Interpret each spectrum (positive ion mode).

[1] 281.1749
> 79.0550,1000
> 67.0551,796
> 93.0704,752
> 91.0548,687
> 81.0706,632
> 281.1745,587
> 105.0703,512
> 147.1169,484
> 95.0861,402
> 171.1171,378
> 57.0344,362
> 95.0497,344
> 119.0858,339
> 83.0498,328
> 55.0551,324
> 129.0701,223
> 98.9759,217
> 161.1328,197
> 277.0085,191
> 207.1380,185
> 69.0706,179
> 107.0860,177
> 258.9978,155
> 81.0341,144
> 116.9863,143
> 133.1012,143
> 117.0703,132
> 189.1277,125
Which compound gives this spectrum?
The ion is C16H25O4+. Estimated probability 1.00. CE 27.5.
Peak assignments: 55.0551: C4H7+ | 57.0344: C3H5O+ | 67.0551: C5H7+ | 69.0706: C5H9+ | 79.0550: C6H7+ | 81.0341: C5H5O+ | 81.0706: C6H9+ | 83.0498: C5H7O+ | 91.0548: C7H7+ | 93.0704: C7H9+ | 95.0497: C6H7O+ | 95.0861: C7H11+ | 105.0703: C8H9+ | 107.0860: C8H11+ | 117.0703: C9H9+ | 119.0858: C9H11+ | 129.0701: C10H9+ | 133.1012: C10H13+ | 147.1169: C11H15+ | 161.1328: C12H17+ | 171.1171: C13H15+ | 189.1277: C13H17O+ (loss of C3H8O3) | 207.1380: C13H19O2+ (loss of C3H6O2) | 281.1745: precursor

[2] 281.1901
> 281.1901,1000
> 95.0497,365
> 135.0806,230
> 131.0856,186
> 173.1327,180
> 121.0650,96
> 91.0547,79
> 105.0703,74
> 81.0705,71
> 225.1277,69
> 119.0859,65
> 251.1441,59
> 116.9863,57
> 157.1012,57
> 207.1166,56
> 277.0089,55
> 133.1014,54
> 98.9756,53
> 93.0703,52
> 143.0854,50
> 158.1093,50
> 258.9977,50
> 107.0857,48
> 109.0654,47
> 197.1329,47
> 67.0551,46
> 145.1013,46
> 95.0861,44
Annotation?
The ion is C20H25O+. Estimated probability 1.00. CE 27.5.
Peak assignments: 67.0551: C5H7+ | 81.0705: C6H9+ | 91.0547: C7H7+ | 93.0703: C7H9+ | 95.0497: C6H7O+ | 95.0861: C7H11+ | 105.0703: C8H9+ | 107.0857: C8H11+ | 109.0654: C7H9O+ | 119.0859: C9H11+ | 121.0650: C8H9O+ | 131.0856: C10H11+ | 133.1014: C10H13+ | 135.0806: C9H11O+ | 143.0854: C11H11+ | 145.1013: C11H13+ | 157.1012: C12H13+ | 158.1093: C12H14+• | 173.1327: C13H17+ | 197.1329: C15H17+ (loss of C5H8O) | 207.1166: C16H15+ (loss of C4H10O) | 225.1277: C16H17O+ (loss of C4H8) | 251.1441: C18H19O+ (loss of C2H6) | 281.1901: precursor

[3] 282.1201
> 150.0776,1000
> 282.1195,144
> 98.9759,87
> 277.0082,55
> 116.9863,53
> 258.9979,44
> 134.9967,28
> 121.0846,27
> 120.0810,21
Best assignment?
The ion is C11H16N5O4+. Class: Purine nucleosides. Estimated probability 0.99. CE 27.5.
Peak assignments: 150.0776: C6H8N5+ | 282.1195: precursor

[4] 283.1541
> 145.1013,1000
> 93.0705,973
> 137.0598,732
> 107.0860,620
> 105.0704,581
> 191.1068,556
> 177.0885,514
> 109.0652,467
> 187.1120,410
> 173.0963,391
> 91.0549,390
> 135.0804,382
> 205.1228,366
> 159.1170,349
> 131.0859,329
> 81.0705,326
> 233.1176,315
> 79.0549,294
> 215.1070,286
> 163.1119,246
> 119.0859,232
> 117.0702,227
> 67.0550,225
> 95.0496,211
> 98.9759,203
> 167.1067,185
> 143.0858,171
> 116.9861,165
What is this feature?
Ion C15H23O5+, likely [M+H]+ of C15H22O5; structure open. Estimated probability 1.00. CE 27.5.
Possible structures for C15H22O5 [M+H]+ (probability): artemisinin, CC1CCC2C(C)C(=O)OC3OC4(C)CCC1C32OO4, p=0.14 | other, p=0.86
Peak assignments: 67.0550: C5H7+ | 79.0549: C6H7+ | 81.0705: C6H9+ | 91.0549: C7H7+ | 93.0705: C7H9+ | 95.0496: C6H7O+ | 105.0704: C8H9+ | 107.0860: C8H11+ | 109.0652: C7H9O+ | 117.0702: C9H9+ | 119.0859: C9H11+ | 131.0859: C10H11+ | 135.0804: C9H11O+ | 137.0598: C8H9O2+ | 143.0858: C11H11+ | 145.1013: C11H13+ | 159.1170: C12H15+ | 163.1119: C11H15O+ | 167.1067: C10H15O2+ | 173.0963: C12H13O+ | 187.1120: C13H15O+ (loss of C2H8O4) | 191.1068: C12H15O2+ (loss of C3H8O3) | 205.1228: C13H17O2+ (loss of C2H6O3) | 215.1070: C14H15O2+ (loss of CH8O3) | 233.1176: C14H17O3+ (loss of CH6O2)

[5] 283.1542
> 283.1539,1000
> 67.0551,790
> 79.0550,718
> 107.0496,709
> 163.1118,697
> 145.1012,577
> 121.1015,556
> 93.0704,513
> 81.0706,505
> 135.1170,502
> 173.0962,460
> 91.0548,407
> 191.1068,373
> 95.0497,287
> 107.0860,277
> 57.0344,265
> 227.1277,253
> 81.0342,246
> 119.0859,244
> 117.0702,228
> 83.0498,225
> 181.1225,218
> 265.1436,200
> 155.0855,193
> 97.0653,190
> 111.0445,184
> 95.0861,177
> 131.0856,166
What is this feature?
The ion is C15H23O5+. Estimated probability 1.00. CE 27.5.
Peak assignments: 57.0344: C3H5O+ | 67.0551: C5H7+ | 79.0550: C6H7+ | 81.0342: C5H5O+ | 81.0706: C6H9+ | 83.0498: C5H7O+ | 91.0548: C7H7+ | 93.0704: C7H9+ | 95.0497: C6H7O+ | 95.0861: C7H11+ | 97.0653: C6H9O+ | 107.0496: C7H7O+ | 107.0860: C8H11+ | 111.0445: C6H7O2+ | 117.0702: C9H9+ | 119.0859: C9H11+ | 121.1015: C9H13+ | 131.0856: C10H11+ | 135.1170: C10H15+ | 145.1012: C11H13+ | 155.0855: C12H11+ | 163.1118: C11H15O+ | 173.0962: C12H13O+ | 181.1225: C11H17O2+ | 191.1068: C12H15O2+ (loss of C3H8O3) | 227.1277: C12H19O4+ (loss of C3H4O) | 265.1436: C15H21O4+ (loss of H2O) | 283.1539: precursor

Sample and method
Study organism: Pinellia ternata
MS platform: Q Exactive
Project: Reference metabolome of Pinellia ternata, several tissues, redundant spectra removed
